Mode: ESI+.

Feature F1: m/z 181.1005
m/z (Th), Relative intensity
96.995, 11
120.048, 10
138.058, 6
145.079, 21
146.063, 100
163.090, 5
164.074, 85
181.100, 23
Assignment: Ion C6H17N2O2S+, likely [M+H]+ of C6H16N2O2S; structure open. RT 34 s.
Fragment ions: 181.100 = precursor; 164.074 = C6H14NO2S+; 163.090 = C6H15N2OS+; 146.063 = C6H12NOS+; 145.079 = C6H13N2S+; 138.058 = C4H12NO2S+; 120.048 = C4H10NOS+

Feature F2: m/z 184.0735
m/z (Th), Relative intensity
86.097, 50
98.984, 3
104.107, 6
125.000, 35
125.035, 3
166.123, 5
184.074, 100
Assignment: [M]+ of C5H15NO4P: Phosphocholine, C[N+](C)(C)CCOP(=O)([O-])O. RT 39 s.
Candidates for C5H14NO4P [M]+, with the chance of each: Phosphocholine, C[N+](C)(C)CCOP(=O)([O-])O 93%; not listed 7%
Fragment ions: 184.074 = precursor; 125.000 = C2H6O4P+; 104.107 = C5H14NO+ choline; 98.984 = H4O4P+; 86.097 = C5H12N+

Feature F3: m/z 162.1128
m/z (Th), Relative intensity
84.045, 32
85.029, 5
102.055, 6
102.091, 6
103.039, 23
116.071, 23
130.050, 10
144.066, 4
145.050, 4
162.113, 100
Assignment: Ion formula C7H16NO3+; adduct and structure open. RT 40 s.
Fragment ions: 162.113 = precursor; 116.071 = C5H10NO2+; 103.039 = C4H7O3+; 102.091 = C5H12NO+; 102.055 = C4H8NO2+; 85.029 = C4H5O2+; 84.045 = C4H6NO+

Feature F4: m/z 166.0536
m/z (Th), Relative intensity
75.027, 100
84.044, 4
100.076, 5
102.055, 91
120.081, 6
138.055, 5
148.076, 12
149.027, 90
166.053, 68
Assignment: Ion formula C5H12NO3S+; adduct and structure open. RT 40 s.
Fragment ions: 166.053 = precursor; 149.027 = C5H9O3S+; 102.055 = C4H8NO2+; 100.076 = C5H10NO+; 84.044 = C4H6NO+; 75.027 = C3H7S+

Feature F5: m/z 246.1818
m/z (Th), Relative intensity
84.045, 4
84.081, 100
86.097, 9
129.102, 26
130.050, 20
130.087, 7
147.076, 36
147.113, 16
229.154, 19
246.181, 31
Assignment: Ion C11H24N3O3+, likely [M+H]+ of C11H23N3O3; structure open. Class: Carboxylic acids and derivatives. RT 51 s.
Fragment ions: 246.181 = precursor; 229.154 = C11H21N2O3+; 147.113 = C6H15N2O2+; 147.076 = C5H11N2O3+; 130.087 = C6H12NO2+; 130.050 = C5H8NO3+; 129.102 = C6H13N2O+; 86.097 = C5H12N+; 84.081 = C5H10N+; 84.045 = C4H6NO+

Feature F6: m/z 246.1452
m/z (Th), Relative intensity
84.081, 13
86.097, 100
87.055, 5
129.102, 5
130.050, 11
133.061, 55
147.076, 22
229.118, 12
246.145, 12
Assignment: Ion C10H20N3O4+, likely [M+H]+ of C10H19N3O4; structure open. Class: Carboxylic acids and derivatives. RT 53 s.
Candidates for C10H19N3O4 [M+H]+, with the chance of each: leucylasparagine, CC(C)CC(N)C(=O)NC(CC(N)=O)C(=O)O 9%; Ile-Asn, CCC(C)C(N)C(=O)NC(CC(N)=O)C(=O)O 4%; not listed 87%
Fragment ions: 246.145 = precursor; 229.118 = C10H17N2O4+; 147.076 = C5H11N2O3+; 133.061 = C4H9N2O3+; 130.050 = C5H8NO3+; 129.102 = C6H13N2O+; 87.055 = C3H7N2O+; 86.097 = C5H12N+; 84.081 = C5H10N+

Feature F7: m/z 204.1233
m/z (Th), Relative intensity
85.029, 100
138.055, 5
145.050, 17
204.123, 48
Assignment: Ion formula C9H18NO4+; adduct and structure open. RT 54 s.
Fragment ions: 204.123 = precursor; 145.050 = C6H9O4+; 138.055 = C7H8NO2+; 85.029 = C4H5O2+

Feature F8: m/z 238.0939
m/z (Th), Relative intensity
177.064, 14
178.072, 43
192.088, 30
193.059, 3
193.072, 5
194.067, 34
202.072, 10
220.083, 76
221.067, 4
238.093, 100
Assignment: [M+H]+ of Biopterin (C9H11N5O3); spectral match. CC(O)C(O)c1cnc2[nH]c(N)nc(=O)c2n1. RT 55 s.
Fragment ions: 238.093 = precursor; 221.067 = C9H9N4O3+; 220.083 = C9H10N5O2+; 202.072 = C9H8N5O+; 194.067 = C7H8N5O2+; 193.072 = C8H9N4O2+; 192.088 = C8H10N5O+; 178.072 = C7H8N5O+; 177.064 = C7H7N5O+•

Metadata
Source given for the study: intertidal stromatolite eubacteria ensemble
Mass spectrometer: Q Exactive
Study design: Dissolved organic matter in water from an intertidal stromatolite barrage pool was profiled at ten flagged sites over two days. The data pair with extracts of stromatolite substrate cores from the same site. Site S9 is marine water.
Material: pool water (dissolved organic matter)
Site: S10
Method: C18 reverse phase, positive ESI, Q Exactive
Setting: stromatolite barrage pool
Extract: methanol (100%)
Project: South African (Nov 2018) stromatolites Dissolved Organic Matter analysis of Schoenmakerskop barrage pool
